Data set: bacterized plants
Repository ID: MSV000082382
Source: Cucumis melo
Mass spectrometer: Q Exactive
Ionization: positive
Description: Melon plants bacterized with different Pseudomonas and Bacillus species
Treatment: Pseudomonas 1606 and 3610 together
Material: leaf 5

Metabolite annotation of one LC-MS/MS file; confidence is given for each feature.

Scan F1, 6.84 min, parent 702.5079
mz=79.0545 int=0.08 C6H7+; mz=81.0702 int=0.14 C6H9+; mz=83.0858 int=0.07 C6H11+; mz=85.1012 int=0.07 C6H13+; mz=91.0542 int=0.04; mz=93.0700 int=0.11 C7H9+; mz=95.0856 int=0.18 C7H11+; mz=97.1012 int=0.03; mz=107.0857 int=0.07 C8H11+; mz=109.1012 int=0.10 C8H13+; mz=112.9997 int=0.03; mz=119.0856 int=0.04; mz=121.1012 int=0.09 C9H13+; mz=123.1167 int=0.04 C9H15+; mz=131.0855 int=0.02; mz=133.1012 int=0.03; mz=135.1167 int=0.05 C10H15+; mz=159.1168 int=0.02; mz=169.0261 int=0.07 C4H10O5P+; mz=239.2370 int=0.03; mz=313.2727 int=0.03; mz=573.4881 int=1.00 C37H65O4+
ID: The ion is C38H73NO8P+. Likely class: Glycerophospholipids. (p = 0.99)

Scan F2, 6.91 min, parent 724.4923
mz=79.0545 int=0.18 C6H7+; mz=81.0700 int=0.19 C6H9+; mz=91.0543 int=0.08 C7H7+; mz=93.0700 int=0.29 C7H9+; mz=95.0857 int=0.19 C7H11+; mz=105.0701 int=0.09 C8H9+; mz=107.0856 int=0.16 C8H11+; mz=109.1013 int=0.08 C8H13+; mz=119.0857 int=0.07 C9H11+; mz=121.1013 int=0.19 C9H13+; mz=131.0854 int=0.06 C10H11+; mz=133.1013 int=0.06 C10H13+; mz=135.1168 int=0.10 C10H15+; mz=145.1010 int=0.06 C11H13+; mz=147.1178 int=0.05 C11H15+; mz=149.1322 int=0.05 C11H17+; mz=159.1170 int=0.05 C12H15+; mz=169.0263 int=0.07; mz=261.2216 int=0.06 C18H29O+; mz=317.2471 int=0.06 C21H33O2+; mz=335.2588 int=0.06 C21H35O3+; mz=595.4724 int=1.00
ID: The ion is C38H72NNaO8P+. Another ion of the same compound would help confirm this. (p = 0.91)

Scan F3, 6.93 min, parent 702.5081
mz=79.0545 int=0.07 C6H7+; mz=81.0701 int=0.14 C6H9+; mz=83.0856 int=0.05 C6H11+; mz=85.1013 int=0.07 C6H13+; mz=91.0541 int=0.03; mz=93.0700 int=0.10 C7H9+; mz=95.0856 int=0.18 C7H11+; mz=97.1014 int=0.03; mz=105.0700 int=0.03; mz=107.0856 int=0.06 C8H11+; mz=109.1013 int=0.09 C8H13+; mz=119.0856 int=0.04; mz=121.1012 int=0.08 C9H13+; mz=123.1169 int=0.04; mz=133.1012 int=0.03; mz=135.1167 int=0.05 C10H15+; mz=147.1168 int=0.02; mz=161.1335 int=0.03; mz=169.0260 int=0.08 C4H10O5P+; mz=261.2221 int=0.02; mz=313.2744 int=0.03; mz=573.4882 int=1.00 C37H65O4+
ID: The ion is C38H73NO8P+. (p = 0.99)

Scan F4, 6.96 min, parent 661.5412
mz=81.0700 int=0.07 C6H9+; mz=85.1008 int=0.03; mz=95.0854 int=0.11 C7H11+; mz=109.0652 int=0.03; mz=123.0802 int=0.04; mz=135.0800 int=0.03; mz=137.8789 int=0.03; mz=144.8689 int=0.03; mz=177.1273 int=0.04 C12H17O+; mz=179.1434 int=0.32 C12H19O+; mz=205.1583 int=0.05 C14H21O+; mz=313.2736 int=0.13 C19H37O3+; mz=331.2632 int=1.00 C22H35O2+; mz=401.1575 int=0.03; mz=511.0840 int=0.03; mz=661.5403 int=0.34 precursor
ID: Best formula C41H72O6 as [M+H]+; not identified further.

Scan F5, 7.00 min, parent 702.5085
mz=79.0546 int=0.08 C6H7+; mz=81.0701 int=0.17 C6H9+; mz=83.0856 int=0.08 C6H11+; mz=85.1015 int=0.07 C6H13+; mz=93.0699 int=0.15 C7H9+; mz=95.0857 int=0.20 C7H11+; mz=97.1012 int=0.03; mz=105.0700 int=0.03; mz=107.0855 int=0.07 C8H11+; mz=109.1015 int=0.11 C8H13+; mz=119.0854 int=0.04 C9H11+; mz=121.1012 int=0.10 C9H13+; mz=123.1168 int=0.05 C9H15+; mz=131.0854 int=0.03; mz=133.1012 int=0.05 C10H13+; mz=135.1167 int=0.07 C10H15+; mz=145.1015 int=0.03; mz=169.0260 int=0.08 C4H10O5P+; mz=239.2370 int=0.04; mz=261.2217 int=0.04; mz=317.2466 int=0.03; mz=573.4881 int=1.00 C37H65O4+
ID: The ion is C38H73NO8P+. Likely class: Glycerophospholipids. (p = 0.99)

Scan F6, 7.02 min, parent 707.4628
mz=79.0544 int=0.06 C6H7+; mz=81.0700 int=0.19 C6H9+; mz=83.0857 int=0.04; mz=93.0701 int=0.18 C7H9+; mz=95.0856 int=0.17 C7H11+; mz=101.9983 int=0.02; mz=105.0530 int=0.02; mz=107.0858 int=0.11 C8H11+; mz=109.1015 int=0.04; mz=119.0856 int=0.04 C9H11+; mz=121.1010 int=0.06 C9H13+; mz=133.1007 int=0.04; mz=134.9818 int=0.76 CH5NaO4P+; mz=135.1167 int=0.03; mz=260.9265 int=0.03; mz=344.1185 int=0.03; mz=368.2757 int=0.03; mz=451.2212 int=0.03; mz=573.4865 int=0.17; mz=595.3730 int=0.04; mz=595.4698 int=1.00; mz=707.4640 int=0.24 precursor
ID: Likely formula C38H69O8P ([M+Na]+, ion C38H69NaO8P+). (p = 0.93).
Ranked candidates for C38H69O8P [M+Na]+: CCC=CCC=CCC=CCCCCCCCC(=O)OC(COC(=O)CCCCCCCCCCCCCCC)COP(=O)(O)OC: 0.30 | CCC=CCC=CCC=CCCCCCCCC(=O)OCC(COP(=O)(O)OC)OC(=O)CCCCCCCCCCCCCCC (in silico): 0.04 | CCCCC=CCC=CCCCCCCCC(=O)OC(COC(=O)CCCCCCCC=CCCCCCCC)COP(=O)(O)OC: 0.03 | none of these: 0.63

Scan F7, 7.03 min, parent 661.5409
mz=81.0701 int=0.07 C6H9+; mz=95.0859 int=0.10 C7H11+; mz=123.0801 int=0.07 C8H11O+; mz=179.1436 int=0.08 C12H19O+; mz=180.9956 int=0.05; mz=275.2037 int=0.04; mz=303.2676 int=0.10 C21H35O+; mz=313.2751 int=0.08 C19H37O3+; mz=331.2626 int=1.00 C22H35O2+; mz=397.8238 int=0.05; mz=554.2141 int=0.05; mz=661.5406 int=0.35 precursor
ID: Best ion formula, uncertain: C41H73O6+. (p = 0.50)

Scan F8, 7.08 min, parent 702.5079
mz=79.0545 int=0.08 C6H7+; mz=81.0701 int=0.14 C6H9+; mz=83.0858 int=0.05 C6H11+; mz=85.1015 int=0.05 C6H13+; mz=91.0543 int=0.04; mz=93.0700 int=0.13 C7H9+; mz=95.0856 int=0.17 C7H11+; mz=97.1015 int=0.04; mz=107.0856 int=0.05 C8H11+; mz=109.1014 int=0.10 C8H13+; mz=112.9997 int=0.03; mz=119.0855 int=0.03; mz=121.1012 int=0.07 C9H13+; mz=123.1167 int=0.04; mz=131.0855 int=0.03; mz=133.1016 int=0.04; mz=135.1169 int=0.04 C10H15+; mz=169.0260 int=0.08 C4H10O5P+; mz=261.2215 int=0.03; mz=313.2728 int=0.03; mz=317.2476 int=0.03; mz=573.4883 int=1.00 C37H65O4+
ID: The ion is C38H73NO8P+. Likely class: Glycerophospholipids. (p = 0.99)

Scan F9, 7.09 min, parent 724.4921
mz=79.0545 int=0.22 C6H7+; mz=81.0701 int=0.25 C6H9+; mz=91.0543 int=0.11 C7H7+; mz=93.0700 int=0.32 C7H9+; mz=95.0856 int=0.22 C7H11+; mz=105.0700 int=0.10 C8H9+; mz=107.0855 int=0.18 C8H11+; mz=109.1014 int=0.08 C8H13+; mz=119.0860 int=0.08 C9H11+; mz=121.1012 int=0.22 C9H13+; mz=131.0854 int=0.06 C10H11+; mz=133.1010 int=0.09 C10H13+; mz=135.1170 int=0.13 C10H15+; mz=145.1011 int=0.05 C11H13+; mz=147.1166 int=0.06 C11H15+; mz=149.1328 int=0.06 C11H17+; mz=159.1168 int=0.06 C12H15+; mz=169.0258 int=0.07; mz=173.1327 int=0.04 C13H17+; mz=261.2216 int=0.07 C18H29O+; mz=317.2480 int=0.05 C21H33O2+; mz=595.4728 int=1.00
ID: The ion is C38H72NNaO8P+. Another ion of the same compound would help confirm this. (p = 0.91)

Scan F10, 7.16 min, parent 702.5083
mz=79.0546 int=0.10 C6H7+; mz=81.0701 int=0.17 C6H9+; mz=83.0857 int=0.06 C6H11+; mz=85.1012 int=0.08 C6H13+; mz=91.0542 int=0.04 C7H7+; mz=93.0700 int=0.11 C7H9+; mz=95.0856 int=0.19 C7H11+; mz=97.1013 int=0.04 C7H13+; mz=105.0700 int=0.04 C8H9+; mz=107.0854 int=0.07 C8H11+; mz=109.1013 int=0.11 C8H13+; mz=112.9997 int=0.04; mz=119.0854 int=0.05 C9H11+; mz=121.1011 int=0.08 C9H13+; mz=123.1168 int=0.05 C9H15+; mz=135.1169 int=0.07 C10H15+; mz=149.1324 int=0.04; mz=169.0262 int=0.08 C4H10O5P+; mz=239.2369 int=0.04 C16H31O+; mz=261.2212 int=0.03; mz=313.2731 int=0.04; mz=573.4882 int=1.00 C37H65O4+
ID: The ion is C38H73NO8P+. Likely class: Glycerophospholipids. (p = 0.99)

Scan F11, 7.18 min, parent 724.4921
mz=79.0545 int=0.21 C6H7+; mz=81.0701 int=0.19 C6H9+; mz=91.0543 int=0.10 C7H7+; mz=93.0700 int=0.28 C7H9+; mz=95.0856 int=0.19 C7H11+; mz=105.0701 int=0.10 C8H9+; mz=107.0855 int=0.17 C8H11+; mz=109.1011 int=0.09 C8H13+; mz=119.0858 int=0.10 C9H11+; mz=121.1013 int=0.19 C9H13+; mz=131.0856 int=0.07 C10H11+; mz=133.1011 int=0.07 C10H13+; mz=135.1169 int=0.13 C10H15+; mz=145.1011 int=0.05 C11H13+; mz=147.1168 int=0.06 C11H15+; mz=149.1326 int=0.06 C11H17+; mz=161.1327 int=0.05 C12H17+; mz=169.0263 int=0.07; mz=261.2211 int=0.07 C18H29O+; mz=317.2480 int=0.05 C21H33O2+; mz=335.2581 int=0.05 C21H35O3+; mz=595.4725 int=1.00
ID: The ion is C38H72NNaO8P+. Another ion of the same compound would help confirm this. (p = 0.91)

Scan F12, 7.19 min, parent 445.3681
mz=81.0703 int=0.45 C6H9+; mz=83.0855 int=0.45 C6H11+; mz=85.1013 int=0.13 C6H13+; mz=93.0701 int=0.13 C7H9+; mz=95.0857 int=0.32 C7H11+; mz=97.1012 int=0.35 C7H13+; mz=107.0855 int=0.13 C8H11+; mz=109.1016 int=0.27 C8H13+; mz=111.1169 int=0.14 C8H15+; mz=121.1011 int=0.14 C9H13+; mz=135.1166 int=0.12 C10H15+; mz=139.0755 int=1.00 C8H11O2+; mz=149.1325 int=0.25 C11H17+; mz=163.1483 int=0.12 C12H19+; mz=165.0550 int=0.10 C9H9O3+; mz=165.0915 int=0.24 C10H13O2+; mz=189.1270 int=0.09 C13H17O+; mz=193.0861 int=0.25 C11H13O3+; mz=289.2874 int=0.11; mz=307.2988 int=0.15 C21H39O+; mz=307.6847 int=0.07; mz=417.3742 int=0.12 C28H49O2+
ID: The ion is C29H49O3+. (p = 0.98)

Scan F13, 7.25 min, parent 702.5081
mz=79.0545 int=0.09 C6H7+; mz=81.0701 int=0.19 C6H9+; mz=83.0857 int=0.08 C6H11+; mz=85.1012 int=0.08 C6H13+; mz=91.0543 int=0.05 C7H7+; mz=93.0699 int=0.13 C7H9+; mz=95.0856 int=0.21 C7H11+; mz=97.1015 int=0.04 C7H13+; mz=105.0702 int=0.03; mz=107.0854 int=0.09 C8H11+; mz=109.1013 int=0.12 C8H13+; mz=119.0856 int=0.04 C9H11+; mz=121.1012 int=0.09 C9H13+; mz=123.1170 int=0.04 C9H15+; mz=133.1009 int=0.04; mz=135.1170 int=0.07 C10H15+; mz=145.1012 int=0.03; mz=169.0262 int=0.11 C4H10O5P+; mz=239.2363 int=0.04; mz=261.2213 int=0.04; mz=313.2743 int=0.04 C19H37O3+; mz=573.4880 int=1.00 C37H65O4+
ID: The ion is C38H73NO8P+. Likely class: Glycerophospholipids. (p = 0.99)

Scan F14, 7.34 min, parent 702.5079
mz=79.0545 int=0.09 C6H7+; mz=81.0701 int=0.19 C6H9+; mz=83.0857 int=0.08 C6H11+; mz=85.1014 int=0.07 C6H13+; mz=91.0543 int=0.04 C7H7+; mz=93.0700 int=0.12 C7H9+; mz=95.0856 int=0.22 C7H11+; mz=97.1013 int=0.04 C7H13+; mz=105.0701 int=0.04; mz=107.0856 int=0.08 C8H11+; mz=109.1013 int=0.12 C8H13+; mz=112.9999 int=0.04; mz=119.0854 int=0.04; mz=121.1012 int=0.09 C9H13+; mz=123.1168 int=0.04 C9H15+; mz=131.0850 int=0.04; mz=133.1011 int=0.04 C10H13+; mz=135.1168 int=0.06 C10H15+; mz=169.0260 int=0.11 C4H10O5P+; mz=239.2375 int=0.05 C16H31O+; mz=313.2724 int=0.04; mz=573.4880 int=1.00 C37H65O4+
ID: The ion is C38H73NO8P+. Likely class: Glycerophospholipids. (p = 0.99)

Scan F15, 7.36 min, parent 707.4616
mz=79.0546 int=0.08 C6H7+; mz=81.0701 int=0.14 C6H9+; mz=91.0546 int=0.02; mz=93.0697 int=0.11 C7H9+; mz=95.0855 int=0.13 C7H11+; mz=97.1016 int=0.03; mz=107.0855 int=0.04; mz=109.1013 int=0.04 C8H13+; mz=121.1013 int=0.04 C9H13+; mz=126.9261 int=0.02; mz=133.1009 int=0.02; mz=134.9818 int=0.89 CH5NaO4P+; mz=135.1169 int=0.03; mz=189.9005 int=0.02; mz=335.2580 int=0.03; mz=451.2214 int=0.03; mz=461.5490 int=0.02; mz=573.4871 int=0.17; mz=578.5184 int=0.04; mz=595.4697 int=1.00; mz=630.7430 int=0.02; mz=707.4633 int=0.26 precursor
ID: Likely formula C38H69O8P ([M+Na]+, ion C38H69NaO8P+). (p = 0.94).
Ranked candidates for C38H69O8P [M+Na]+: CCC=CCC=CCC=CCCCCCCCC(=O)OC(COC(=O)CCCCCCCCCCCCCCC)COP(=O)(O)OC: 0.30 | CCC=CCC=CCC=CCCCCCCCC(=O)OCC(COP(=O)(O)OC)OC(=O)CCCCCCCCCCCCCCC (in silico): 0.04 | CCCCC=CCC=CCCCCCCCC(=O)OC(COC(=O)CCCCCCCC=CCCCCCCC)COP(=O)(O)OC: 0.03 | none of these: 0.63

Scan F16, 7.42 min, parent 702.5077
mz=79.0545 int=0.09 C6H7+; mz=81.0701 int=0.17 C6H9+; mz=83.0858 int=0.07 C6H11+; mz=85.1013 int=0.07 C6H13+; mz=91.0544 int=0.04; mz=93.0700 int=0.11 C7H9+; mz=95.0857 int=0.20 C7H11+; mz=97.1015 int=0.04 C7H13+; mz=105.0698 int=0.04 C8H9+; mz=107.0856 int=0.08 C8H11+; mz=109.1012 int=0.11 C8H13+; mz=119.0855 int=0.05 C9H11+; mz=121.1014 int=0.08 C9H13+; mz=123.1169 int=0.04 C9H15+; mz=133.1010 int=0.04 C10H13+; mz=135.1168 int=0.05 C10H15+; mz=169.0262 int=0.10 C4H10O5P+; mz=239.2368 int=0.04; mz=261.2207 int=0.04; mz=313.2741 int=0.04; mz=317.2486 int=0.03; mz=573.4883 int=1.00 C37H65O4+
ID: The ion is C38H73NO8P+. Likely class: Glycerophospholipids. (p = 0.99)

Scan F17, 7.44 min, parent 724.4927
mz=79.0544 int=0.21 C6H7+; mz=81.0700 int=0.24 C6H9+; mz=91.0544 int=0.14 C7H7+; mz=93.0701 int=0.32 C7H9+; mz=95.0857 int=0.23 C7H11+; mz=105.0700 int=0.08 C8H9+; mz=107.0856 int=0.19 C8H11+; mz=109.1014 int=0.10 C8H13+; mz=119.0855 int=0.13 C9H11+; mz=121.1013 int=0.27 C9H13+; mz=131.0856 int=0.04; mz=133.1008 int=0.12 C10H13+; mz=135.1169 int=0.15 C10H15+; mz=145.1012 int=0.07 C11H13+; mz=147.1174 int=0.06 C11H15+; mz=149.1325 int=0.07 C11H17+; mz=159.1176 int=0.07 C12H15+; mz=161.1319 int=0.03; mz=169.0266 int=0.07; mz=261.2209 int=0.07 C18H29O+; mz=317.2466 int=0.03; mz=595.4722 int=1.00
ID: The ion is C38H72NNaO8P+. Another ion of the same compound would help confirm this. (p = 0.91)

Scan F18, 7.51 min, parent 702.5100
mz=79.0545 int=0.07 C6H7+; mz=81.0701 int=0.15 C6H9+; mz=83.0858 int=0.06 C6H11+; mz=85.1014 int=0.05 C6H13+; mz=91.0543 int=0.05 C7H7+; mz=93.0700 int=0.11 C7H9+; mz=95.0856 int=0.20 C7H11+; mz=97.1012 int=0.04; mz=105.0699 int=0.03; mz=107.0856 int=0.06 C8H11+; mz=109.1014 int=0.10 C8H13+; mz=119.0860 int=0.04 C9H11+; mz=121.1011 int=0.11 C9H13+; mz=123.1169 int=0.04 C9H15+; mz=133.1013 int=0.04 C10H13+; mz=135.1168 int=0.05 C10H15+; mz=145.1014 int=0.03; mz=169.0262 int=0.09 C4H10O5P+; mz=239.2373 int=0.04; mz=261.2206 int=0.04; mz=313.2738 int=0.03; mz=573.4880 int=1.00 C37H65O4+
ID: The ion is C38H73NO8P+. Likely class: Glycerophospholipids. (p = 0.99)

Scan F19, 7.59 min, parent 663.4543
mz=147.1167 int=0.01; mz=251.0464 int=0.02; mz=327.0781 int=0.28; mz=383.1411 int=0.44 C22H24O4P+; mz=439.2035 int=0.56 C26H32O4P+; mz=495.2662 int=1.00 C30H40O4P+; mz=551.3286 int=0.65 C34H48O4P+; mz=607.3914 int=0.35 C38H56O4P+; mz=663.4552 int=0.06 precursor
ID: Level 2: Tris(2,4-di-tert-butylphenyl)phosphate | C42H63O4P | [M+H]+ | CC(C)(C)c1ccc(OP(=O)(Oc2ccc(C(C)(C)C)cc2C(C)(C)C)Oc2ccc(C(C)(C)C)cc2C(C)(C)C)c(C(C)(C)C)c1

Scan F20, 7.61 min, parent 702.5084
mz=79.0545 int=0.09 C6H7+; mz=81.0701 int=0.21 C6H9+; mz=83.0858 int=0.09 C6H11+; mz=85.1015 int=0.07 C6H13+; mz=91.0545 int=0.04; mz=93.0700 int=0.14 C7H9+; mz=95.0857 int=0.23 C7H11+; mz=97.1014 int=0.04; mz=105.0700 int=0.06 C8H9+; mz=107.0855 int=0.09 C8H11+; mz=109.1012 int=0.13 C8H13+; mz=112.9997 int=0.04; mz=119.0858 int=0.05 C9H11+; mz=121.1012 int=0.11 C9H13+; mz=123.1171 int=0.05 C9H15+; mz=131.0854 int=0.03; mz=133.1017 int=0.05 C10H13+; mz=135.1170 int=0.06 C10H15+; mz=161.1330 int=0.03; mz=169.0262 int=0.08 C4H10O5P+; mz=239.2371 int=0.04; mz=573.4880 int=1.00 C37H65O4+
ID: The ion is C38H73NO8P+. (p = 0.99)

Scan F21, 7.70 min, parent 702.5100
mz=79.0545 int=0.08 C6H7+; mz=81.0701 int=0.15 C6H9+; mz=83.0857 int=0.06 C6H11+; mz=85.1014 int=0.06 C6H13+; mz=91.0544 int=0.04; mz=93.0700 int=0.11 C7H9+; mz=95.0856 int=0.16 C7H11+; mz=97.1013 int=0.04; mz=105.0701 int=0.04; mz=107.0856 int=0.06 C8H11+; mz=109.1013 int=0.10 C8H13+; mz=119.0857 int=0.03; mz=121.1012 int=0.08 C9H13+; mz=123.1168 int=0.04; mz=131.0856 int=0.02; mz=133.1012 int=0.03; mz=135.1169 int=0.05 C10H15+; mz=169.0263 int=0.07 C4H10O5P+; mz=239.2375 int=0.03; mz=261.2213 int=0.03; mz=313.2734 int=0.03; mz=573.4883 int=1.00 C37H65O4+
ID: The ion is C38H73NO8P+. (p = 0.99)

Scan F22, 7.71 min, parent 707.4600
mz=79.0544 int=0.07 C6H7+; mz=81.0702 int=0.11 C6H9+; mz=83.0857 int=0.04 C6H11+; mz=85.1012 int=0.04 C6H13+; mz=91.0542 int=0.04; mz=93.0700 int=0.12 C7H9+; mz=95.0856 int=0.11 C7H11+; mz=97.1012 int=0.03; mz=101.0711 int=0.03; mz=105.0699 int=0.03; mz=107.0857 int=0.07 C8H11+; mz=109.1012 int=0.05 C8H13+; mz=119.0855 int=0.03; mz=121.1012 int=0.06 C9H13+; mz=131.0858 int=0.03; mz=134.9819 int=0.91 CH5NaO4P+; mz=135.1167 int=0.05 C10H15+; mz=451.2210 int=0.05 C22H37NaO6P+; mz=573.4882 int=0.21 C37H65O4+; mz=578.5197 int=0.04; mz=595.4703 int=1.00; mz=707.4630 int=0.30 precursor
ID: Likely formula C38H69O8P ([M+Na]+, ion C38H69NaO8P+). Likely class: Glycerophospholipids. (p = 0.93).
Ranked candidates for C38H69O8P [M+Na]+: CCC=CCC=CCC=CCCCCCCCC(=O)OC(COC(=O)CCCCCCCCCCCCCCC)COP(=O)(O)OC: 0.30 | CCC=CCC=CCC=CCCCCCCCC(=O)OCC(COP(=O)(O)OC)OC(=O)CCCCCCCCCCCCCCC (in silico): 0.04 | CCCCC=CCC=CCCCCCCCC(=O)OC(COC(=O)CCCCCCCC=CCCCCCCC)COP(=O)(O)OC: 0.03 | none of these: 0.63

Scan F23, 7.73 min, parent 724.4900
mz=79.0546 int=0.20 C6H7+; mz=81.0701 int=0.21 C6H9+; mz=91.0543 int=0.11 C7H7+; mz=93.0701 int=0.28 C7H9+; mz=95.0856 int=0.19 C7H11+; mz=105.0699 int=0.08 C8H9+; mz=107.0855 int=0.19 C8H11+; mz=109.1013 int=0.11 C8H13+; mz=112.9996 int=0.03; mz=119.0854 int=0.07 C9H11+; mz=121.1013 int=0.18 C9H13+; mz=131.0855 int=0.07 C10H11+; mz=133.1015 int=0.06 C10H13+; mz=135.1171 int=0.12 C10H15+; mz=147.1172 int=0.06 C11H15+; mz=149.1328 int=0.05 C11H17+; mz=159.1170 int=0.06 C12H15+; mz=161.1330 int=0.03; mz=169.0266 int=0.06; mz=243.2116 int=0.03; mz=317.2471 int=0.06 C21H33O2+; mz=595.4727 int=1.00
ID: The ion is C38H72NNaO8P+. Another ion of the same compound would help confirm this. (p = 0.94)

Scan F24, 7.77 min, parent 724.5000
mz=79.0545 int=0.16 C6H7+; mz=81.0701 int=0.16 C6H9+; mz=91.0543 int=0.07 C7H7+; mz=93.0699 int=0.27 C7H9+; mz=95.0857 int=0.18 C7H11+; mz=105.0701 int=0.08 C8H9+; mz=107.0857 int=0.16 C8H11+; mz=109.1008 int=0.04; mz=119.0857 int=0.06 C9H11+; mz=121.1013 int=0.21 C9H13+; mz=135.1172 int=0.08 C10H15+; mz=145.1018 int=0.05 C11H13+; mz=169.0256 int=0.04; mz=288.8649 int=0.04; mz=317.1803 int=0.05; mz=318.1818 int=0.16 C19H26O4+•; mz=339.3595 int=0.04; mz=543.3733 int=0.04; mz=595.4734 int=1.00 C39H63O4+
ID: Best formula C40H69NO10 as [M+H]+; not identified further.

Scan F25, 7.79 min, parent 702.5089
mz=79.0545 int=0.06 C6H7+; mz=81.0700 int=0.12 C6H9+; mz=83.0860 int=0.03; mz=93.0699 int=0.14 C7H9+; mz=95.0856 int=0.23 C7H11+; mz=97.1012 int=0.03; mz=105.0699 int=0.03; mz=107.0854 int=0.03; mz=109.1013 int=0.13 C8H13+; mz=121.1011 int=0.06 C9H13+; mz=135.1163 int=0.03; mz=147.1170 int=0.03; mz=169.0258 int=0.06 C4H10O5P+; mz=225.8569 int=0.03; mz=239.2361 int=0.03; mz=261.2219 int=0.04; mz=296.7606 int=0.03; mz=305.9655 int=0.03; mz=313.2728 int=0.04; mz=436.3094 int=0.03; mz=573.4881 int=1.00 C37H65O4+; mz=679.6942 int=0.03
ID: The ion is C38H73NO8P+. Likely class: Glycerophospholipids. (p = 0.99)
